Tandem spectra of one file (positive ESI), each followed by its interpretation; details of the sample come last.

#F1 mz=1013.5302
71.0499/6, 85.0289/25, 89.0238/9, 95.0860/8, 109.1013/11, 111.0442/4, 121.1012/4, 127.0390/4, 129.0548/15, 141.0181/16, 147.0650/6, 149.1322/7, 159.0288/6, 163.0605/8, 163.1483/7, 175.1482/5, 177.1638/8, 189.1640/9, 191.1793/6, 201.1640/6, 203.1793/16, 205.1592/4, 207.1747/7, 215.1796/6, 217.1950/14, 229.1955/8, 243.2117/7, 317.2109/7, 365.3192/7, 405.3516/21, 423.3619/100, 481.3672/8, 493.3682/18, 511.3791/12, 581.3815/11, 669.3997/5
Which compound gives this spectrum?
The ion is C51H81O20+. (p = 0.93). RT 409 s.
Chance of each structure for C51H80O20 [M+H]+: CC1OC(OC2C(OC3C(OC4CCC5(C)C(CCC6(C)C5CC=C5C7CC(C)(C)CC(OC=CC(=O)O)C7(C)CCC56C)C4(C)CO)OC(C(=O)O)C(O)C3O)OC(CO)C(O)C2O)C(O)C(O)C1O (0.20) | something else (0.80)
Peaks: m/z 71.0499 C4H7O+ | m/z 85.0289 C4H5O2+ | m/z 89.0238 C3H5O3+ | m/z 95.0860 C7H11+ | m/z 109.1013 C8H13+ | m/z 111.0442 C6H7O2+ | m/z 121.1012 C9H13+ | m/z 127.0390 C6H7O3+ | m/z 129.0548 C6H9O3+ | m/z 141.0181 C6H5O4+ | m/z 147.0650 C6H11O4+ | m/z 149.1322 C11H17+ | m/z 159.0288 C6H7O5+ | m/z 163.0605 C6H11O5+ | m/z 163.1483 C12H19+ | m/z 175.1482 C13H19+ | m/z 177.1638 C13H21+ | m/z 189.1640 C14H21+ | m/z 191.1793 C14H23+ | m/z 201.1640 C15H21+ | m/z 203.1793 C15H23+ | m/z 207.1747 C14H23O+ | m/z 215.1796 C16H23+ | m/z 217.1950 C16H25+ | m/z 229.1955 C17H25+ | m/z 243.2117 C18H27+ | m/z 317.2109 C20H29O3+ | m/z 365.3192 C27H41+ | m/z 405.3516 C30H45+ | m/z 423.3619 C30H47O+ | m/z 481.3672 C32H49O3+ | m/z 493.3682 C33H49O3+ | m/z 511.3791 C33H51O4+ | m/z 581.3815 C36H53O6+ | m/z 669.3997 C39H57O9+

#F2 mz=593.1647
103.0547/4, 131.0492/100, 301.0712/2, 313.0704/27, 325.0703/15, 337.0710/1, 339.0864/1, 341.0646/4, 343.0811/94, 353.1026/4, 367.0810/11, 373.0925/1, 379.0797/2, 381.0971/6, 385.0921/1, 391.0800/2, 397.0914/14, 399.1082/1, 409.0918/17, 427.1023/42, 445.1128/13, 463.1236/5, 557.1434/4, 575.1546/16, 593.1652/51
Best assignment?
Likely formula C31H28O12 ([M+H]+, ion C31H29O12+). Likely class: Flavonoids. (p = 1.00). RT 395 s.
Peaks: m/z 131.0492 C9H7O+ | m/z 313.0704 C17H13O6+ | m/z 325.0703 C18H13O6+ | m/z 343.0811 C18H15O7+ | m/z 353.1026 C20H17O6+ | m/z 367.0810 C20H15O7+ | m/z 381.0971 C21H17O7+ | m/z 397.0914 C21H17O8+ | m/z 409.0918 C22H17O8+ | m/z 427.1023 C22H19O9+ | m/z 445.1128 C22H21O10+ | m/z 463.1236 C22H23O11+ | m/z 575.1546 C31H27O11+ loss of H2O | m/z 593.1652 C31H29O12+ precursor

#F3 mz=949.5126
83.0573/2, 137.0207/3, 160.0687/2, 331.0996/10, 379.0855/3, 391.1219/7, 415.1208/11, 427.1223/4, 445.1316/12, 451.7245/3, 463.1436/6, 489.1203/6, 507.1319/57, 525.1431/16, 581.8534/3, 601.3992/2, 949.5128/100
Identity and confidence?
Level 3: C48H78O17 | [M+Na]+ | C1(OC2C(OC3C(OC4CCC5(C)C(CCC6(C)C5CC=C5C7CC(C)(C)CC(O)C7(C)CCC56C)C4(C)C)OC(C(=O)O)C(O)C3O)OC(CO)C(O)C2O)OC(C)C(O)C(O)C1O or isomer. (Lipids and lipid-like molecules / Prenol lipids). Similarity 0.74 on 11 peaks. RT 416 s.
Peaks: m/z 137.0207 C5H6NaO3+ | m/z 331.0996 C12H20NaO9+ | m/z 415.1208 C16H24NaO11+ | m/z 445.1316 C17H26NaO12+ | m/z 507.1319 C18H28NaO15+ | m/z 949.5128 C48H78NaO17+ precursor

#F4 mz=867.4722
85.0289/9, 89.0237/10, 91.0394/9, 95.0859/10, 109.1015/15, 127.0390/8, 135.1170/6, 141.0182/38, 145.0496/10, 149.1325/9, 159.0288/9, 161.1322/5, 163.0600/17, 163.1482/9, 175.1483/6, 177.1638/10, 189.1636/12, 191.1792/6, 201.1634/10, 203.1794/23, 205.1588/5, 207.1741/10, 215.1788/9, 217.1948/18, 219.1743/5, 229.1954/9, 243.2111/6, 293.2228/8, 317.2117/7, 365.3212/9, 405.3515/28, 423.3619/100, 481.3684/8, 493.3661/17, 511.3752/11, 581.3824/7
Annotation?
The ion is C45H71O16+. (p = 0.93). RT 407 s.
Peaks: m/z 85.0289 C4H5O2+ | m/z 89.0237 C3H5O3+ | m/z 91.0394 C3H7O3+ | m/z 95.0859 C7H11+ | m/z 109.1015 C8H13+ | m/z 127.0390 C6H7O3+ | m/z 135.1170 C10H15+ | m/z 141.0182 C6H5O4+ | m/z 145.0496 C6H9O4+ | m/z 149.1325 C11H17+ | m/z 159.0288 C6H7O5+ | m/z 161.1322 C12H17+ | m/z 163.0600 C6H11O5+ | m/z 163.1482 C12H19+ | m/z 175.1483 C13H19+ | m/z 177.1638 C13H21+ | m/z 189.1636 C14H21+ | m/z 191.1792 C14H23+ | m/z 201.1634 C15H21+ | m/z 203.1794 C15H23+ | m/z 205.1588 C14H21O+ | m/z 207.1741 C14H23O+ | m/z 215.1788 C16H23+ | m/z 217.1948 C16H25+ | m/z 219.1743 C15H23O+ | m/z 229.1954 C17H25+ | m/z 243.2111 C18H27+ | m/z 317.2117 C20H29O3+ | m/z 365.3212 C27H41+ | m/z 405.3515 C30H45+ | m/z 423.3619 C30H47O+ | m/z 481.3684 C32H49O3+ | m/z 493.3661 C33H49O3+ | m/z 581.3824 C36H53O6+

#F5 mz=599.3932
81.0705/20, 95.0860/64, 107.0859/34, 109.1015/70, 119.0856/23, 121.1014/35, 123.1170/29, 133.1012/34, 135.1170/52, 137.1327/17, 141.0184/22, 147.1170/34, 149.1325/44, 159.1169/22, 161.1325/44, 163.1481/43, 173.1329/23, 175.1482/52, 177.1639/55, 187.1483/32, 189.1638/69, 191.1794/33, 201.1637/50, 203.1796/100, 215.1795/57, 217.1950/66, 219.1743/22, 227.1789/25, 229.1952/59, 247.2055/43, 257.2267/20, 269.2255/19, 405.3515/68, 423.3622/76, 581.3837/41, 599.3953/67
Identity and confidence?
The ion is C36H55O7+. (p = 1.00). RT 404 s.
Peaks: m/z 81.0705 C6H9+ | m/z 95.0860 C7H11+ | m/z 107.0859 C8H11+ | m/z 109.1015 C8H13+ | m/z 119.0856 C9H11+ | m/z 121.1014 C9H13+ | m/z 123.1170 C9H15+ | m/z 133.1012 C10H13+ | m/z 135.1170 C10H15+ | m/z 137.1327 C10H17+ | m/z 141.0184 C6H5O4+ | m/z 147.1170 C11H15+ | m/z 149.1325 C11H17+ | m/z 159.1169 C12H15+ | m/z 161.1325 C12H17+ | m/z 163.1481 C12H19+ | m/z 173.1329 C13H17+ | m/z 175.1482 C13H19+ | m/z 177.1639 C13H21+ | m/z 187.1483 C14H19+ | m/z 189.1638 C14H21+ | m/z 191.1794 C14H23+ | m/z 201.1637 C15H21+ | m/z 203.1796 C15H23+ | m/z 215.1795 C16H23+ | m/z 217.1950 C16H25+ | m/z 219.1743 C15H23O+ | m/z 227.1789 C17H23+ | m/z 229.1952 C17H25+ | m/z 247.2055 C17H27O+ | m/z 257.2267 C19H29+ | m/z 269.2255 C20H29+ | m/z 405.3515 C30H45+ | m/z 423.3622 C30H47O+ | m/z 581.3837 C36H53O6+ loss of H2O | m/z 599.3953 C36H55O7+ precursor

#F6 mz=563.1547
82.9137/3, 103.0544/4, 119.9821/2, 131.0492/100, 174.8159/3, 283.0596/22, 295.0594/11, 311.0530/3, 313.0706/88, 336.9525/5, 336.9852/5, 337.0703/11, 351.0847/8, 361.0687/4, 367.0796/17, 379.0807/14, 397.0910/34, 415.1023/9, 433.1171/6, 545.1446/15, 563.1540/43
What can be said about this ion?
Level 3: related to the [M+H]+ ion of Vitexin 2''-O-p-coumarate, O=C(C=Cc1ccc(O)cc1)OC1C(c2c(O)cc(O)c3c(=O)cc(-c4ccc(O)cc4)oc23)OC(CO)C(O)C1O, with -O (-15.9949 Da). (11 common, 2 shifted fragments) Likely C30H26O11, observed as [M+H]+. Suggests one oxygen fewer (a deoxy form). Treat the relationship as a lead only. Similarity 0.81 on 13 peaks. RT 387 s.
Peaks: m/z 103.0544 C8H7+ | m/z 131.0492 C9H7O+ | m/z 283.0596 C16H11O5+ | m/z 295.0594 C17H11O5+ | m/z 313.0706 C17H13O6+ | m/z 337.0703 C19H13O6+ | m/z 351.0847 C20H15O6+ | m/z 367.0796 C20H15O7+ | m/z 379.0807 C21H15O7+ | m/z 397.0910 C21H17O8+ | m/z 415.1023 C21H19O9+ | m/z 563.1540 C30H27O11+ precursor

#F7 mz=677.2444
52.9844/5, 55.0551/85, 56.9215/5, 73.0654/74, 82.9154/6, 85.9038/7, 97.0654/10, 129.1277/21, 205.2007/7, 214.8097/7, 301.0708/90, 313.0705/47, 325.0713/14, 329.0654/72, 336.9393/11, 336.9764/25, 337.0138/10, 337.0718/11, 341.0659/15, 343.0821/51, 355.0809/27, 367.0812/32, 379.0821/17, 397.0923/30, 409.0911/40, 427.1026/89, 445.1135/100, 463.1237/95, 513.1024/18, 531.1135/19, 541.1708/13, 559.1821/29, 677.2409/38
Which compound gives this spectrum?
Likely formula C33H40O15 ([M+H]+, ion C33H41O15+). (p = 0.92). RT 412 s.
Peaks: m/z 55.0551 C4H7+ | m/z 73.0654 C4H9O+ | m/z 97.0654 C6H9O+ | m/z 129.1277 C8H17O+ | m/z 301.0708 C16H13O6+ | m/z 313.0705 C17H13O6+ | m/z 325.0713 C18H13O6+ | m/z 329.0654 C17H13O7+ | m/z 337.0718 C19H13O6+ | m/z 341.0659 C18H13O7+ | m/z 343.0821 C18H15O7+ | m/z 355.0809 C19H15O7+ | m/z 367.0812 C20H15O7+ | m/z 379.0821 C21H15O7+ | m/z 397.0923 C21H17O8+ | m/z 409.0911 C22H17O8+ | m/z 427.1026 C22H19O9+ | m/z 445.1135 C22H21O10+ | m/z 463.1237 C22H23O11+ | m/z 531.1135 C25H23O13+ | m/z 541.1708 C28H29O11+ | m/z 559.1821 C28H31O12+ | m/z 677.2409 C33H41O15+ precursor

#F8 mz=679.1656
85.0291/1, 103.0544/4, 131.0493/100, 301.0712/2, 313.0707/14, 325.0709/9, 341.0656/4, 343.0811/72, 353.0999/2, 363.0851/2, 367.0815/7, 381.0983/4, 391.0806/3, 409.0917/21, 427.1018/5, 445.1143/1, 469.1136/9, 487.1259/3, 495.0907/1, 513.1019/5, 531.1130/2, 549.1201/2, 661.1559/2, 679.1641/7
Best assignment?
Likely formula C34H30O15 ([M+H]+, ion C34H31O15+). Likely class: Flavonoids. (p = 0.98). RT 385 s.
Peaks: m/z 131.0493 C9H7O+ | m/z 313.0707 C17H13O6+ | m/z 325.0709 C18H13O6+ | m/z 343.0811 C18H15O7+ | m/z 367.0815 C20H15O7+ | m/z 409.0917 C22H17O8+ | m/z 427.1018 C22H19O9+ | m/z 469.1136 C24H21O10+ | m/z 513.1019 C25H21O12+ | m/z 679.1641 C34H31O15+ precursor

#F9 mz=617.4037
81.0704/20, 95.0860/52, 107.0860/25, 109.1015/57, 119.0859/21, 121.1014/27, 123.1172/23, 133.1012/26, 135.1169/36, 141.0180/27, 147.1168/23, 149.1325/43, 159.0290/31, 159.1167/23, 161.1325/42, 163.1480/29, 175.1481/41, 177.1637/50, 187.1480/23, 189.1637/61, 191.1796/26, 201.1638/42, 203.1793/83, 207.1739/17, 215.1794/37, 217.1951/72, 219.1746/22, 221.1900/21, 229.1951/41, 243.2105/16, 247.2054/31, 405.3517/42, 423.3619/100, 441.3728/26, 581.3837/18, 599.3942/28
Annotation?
Level 3: related to the [M+H]+ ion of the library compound, CC(=O)OCC1(C)C(OC(C)=O)CCC2(C)CC3CCC4C(=CC(=O)C5C(C)(C)C(OC(C)=O)CCC45C)CC3(C)CC21, with +H2O (+18.0106 Da). 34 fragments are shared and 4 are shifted. Ion formula C36H57O8+. Most simply water added: a hydrated form, or a less dehydrated ion of the same compound, position undetermined. Treat the relationship as a lead only. RT 403 s.
Peaks: m/z 81.0704 C6H9+ | m/z 95.0860 C7H11+ | m/z 107.0860 C8H11+ | m/z 109.1015 C8H13+ | m/z 119.0859 C9H11+ | m/z 121.1014 C9H13+ | m/z 123.1172 C9H15+ | m/z 133.1012 C10H13+ | m/z 135.1169 C10H15+ | m/z 141.0180 C6H5O4+ | m/z 147.1168 C11H15+ | m/z 149.1325 C11H17+ | m/z 159.0290 C6H7O5+ | m/z 159.1167 C12H15+ | m/z 161.1325 C12H17+ | m/z 163.1480 C12H19+ | m/z 175.1481 C13H19+ | m/z 177.1637 C13H21+ | m/z 187.1480 C14H19+ | m/z 189.1637 C14H21+ | m/z 191.1796 C14H23+ | m/z 201.1638 C15H21+ | m/z 203.1793 C15H23+ | m/z 207.1739 C14H23O+ | m/z 215.1794 C16H23+ | m/z 217.1951 C16H25+ | m/z 219.1746 C15H23O+ | m/z 221.1900 C15H25O+ | m/z 229.1951 C17H25+ | m/z 247.2054 C17H27O+ | m/z 405.3517 C30H45+ | m/z 423.3619 C30H47O+ | m/z 441.3728 C30H49O2+ | m/z 581.3837 C36H53O6+ loss of 2 H2O | m/z 599.3942 C36H55O7+ loss of H2O

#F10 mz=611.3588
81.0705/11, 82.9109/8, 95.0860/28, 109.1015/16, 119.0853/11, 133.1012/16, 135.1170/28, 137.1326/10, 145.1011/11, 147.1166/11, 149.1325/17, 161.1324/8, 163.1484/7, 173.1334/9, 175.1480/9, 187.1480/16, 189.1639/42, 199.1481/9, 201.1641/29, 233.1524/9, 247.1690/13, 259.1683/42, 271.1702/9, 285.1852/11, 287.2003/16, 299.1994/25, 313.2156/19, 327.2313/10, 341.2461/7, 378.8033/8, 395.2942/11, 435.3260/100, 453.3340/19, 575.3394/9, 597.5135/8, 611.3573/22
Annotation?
The ion is C36H51O8+. (p = 0.93). RT 393 s.
Peaks: m/z 81.0705 C6H9+ | m/z 95.0860 C7H11+ | m/z 109.1015 C8H13+ | m/z 119.0853 C9H11+ | m/z 133.1012 C10H13+ | m/z 135.1170 C10H15+ | m/z 137.1326 C10H17+ | m/z 145.1011 C11H13+ | m/z 147.1166 C11H15+ | m/z 149.1325 C11H17+ | m/z 161.1324 C12H17+ | m/z 163.1484 C12H19+ | m/z 173.1334 C13H17+ | m/z 175.1480 C13H19+ | m/z 187.1480 C14H19+ | m/z 189.1639 C14H21+ | m/z 199.1481 C15H19+ | m/z 201.1641 C15H21+ | m/z 247.1690 C16H23O2+ | m/z 259.1683 C17H23O2+ | m/z 271.1702 C18H23O2+ | m/z 285.1852 C19H25O2+ | m/z 287.2003 C19H27O2+ | m/z 299.1994 C20H27O2+ | m/z 313.2156 C21H29O2+ | m/z 327.2313 C22H31O2+ | m/z 341.2461 C23H33O2+ | m/z 395.2942 C27H39O2+ | m/z 435.3260 C30H43O2+ | m/z 575.3394 C36H47O6+ loss of 2 H2O | m/z 611.3573 C36H51O8+ precursor

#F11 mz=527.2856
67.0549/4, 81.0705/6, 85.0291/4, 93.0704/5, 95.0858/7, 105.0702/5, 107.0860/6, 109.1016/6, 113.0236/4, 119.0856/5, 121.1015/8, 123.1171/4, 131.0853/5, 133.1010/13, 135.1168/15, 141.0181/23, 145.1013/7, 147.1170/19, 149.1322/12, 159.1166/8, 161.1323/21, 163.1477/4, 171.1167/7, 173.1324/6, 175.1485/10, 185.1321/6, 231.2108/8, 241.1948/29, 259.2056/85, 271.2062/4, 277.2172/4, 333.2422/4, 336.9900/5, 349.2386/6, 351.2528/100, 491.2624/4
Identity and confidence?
The ion is C27H43O10+. (p = 0.93). RT 422 s.
Peaks: m/z 67.0549 C5H7+ | m/z 81.0705 C6H9+ | m/z 85.0291 C4H5O2+ | m/z 93.0704 C7H9+ | m/z 95.0858 C7H11+ | m/z 105.0702 C8H9+ | m/z 107.0860 C8H11+ | m/z 109.1016 C8H13+ | m/z 119.0856 C9H11+ | m/z 121.1015 C9H13+ | m/z 131.0853 C10H11+ | m/z 133.1010 C10H13+ | m/z 135.1168 C10H15+ | m/z 141.0181 C6H5O4+ | m/z 145.1013 C11H13+ | m/z 147.1170 C11H15+ | m/z 149.1322 C11H17+ | m/z 159.1166 C12H15+ | m/z 161.1323 C12H17+ | m/z 163.1477 C12H19+ | m/z 171.1167 C13H15+ | m/z 173.1324 C13H17+ | m/z 175.1485 C13H19+ | m/z 185.1321 C14H17+ | m/z 231.2108 C17H27+ | m/z 241.1948 C18H25+ | m/z 259.2056 C18H27O+ | m/z 271.2062 C19H27O+ | m/z 277.2172 C18H29O2+ | m/z 333.2422 C21H33O3+ | m/z 349.2386 C21H33O4+ | m/z 351.2528 C21H35O4+ | m/z 491.2624 C27H39O8+ loss of 2 H2O

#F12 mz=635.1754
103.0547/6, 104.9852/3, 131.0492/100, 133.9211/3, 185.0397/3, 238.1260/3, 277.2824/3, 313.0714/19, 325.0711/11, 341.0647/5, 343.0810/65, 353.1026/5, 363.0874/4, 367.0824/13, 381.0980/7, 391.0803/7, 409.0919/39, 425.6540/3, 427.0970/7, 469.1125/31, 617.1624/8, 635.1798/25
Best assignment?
Likely formula C33H30O13 ([M+H]+, ion C33H31O13+). Likely class: Flavonoids. (p = 0.99). RT 426 s.
Peaks: m/z 103.0547 C8H7+ | m/z 131.0492 C9H7O+ | m/z 313.0714 C17H13O6+ | m/z 325.0711 C18H13O6+ | m/z 341.0647 C18H13O7+ | m/z 343.0810 C18H15O7+ | m/z 353.1026 C20H17O6+ | m/z 363.0874 C21H15O6+ | m/z 367.0824 C20H15O7+ | m/z 381.0980 C21H17O7+ | m/z 391.0803 C22H15O7+ | m/z 409.0919 C22H17O8+ | m/z 469.1125 C24H21O10+ | m/z 635.1798 C33H31O13+ precursor

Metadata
Species: Cytisus scoparius
Instrument: Orbitrap Fusion
Sample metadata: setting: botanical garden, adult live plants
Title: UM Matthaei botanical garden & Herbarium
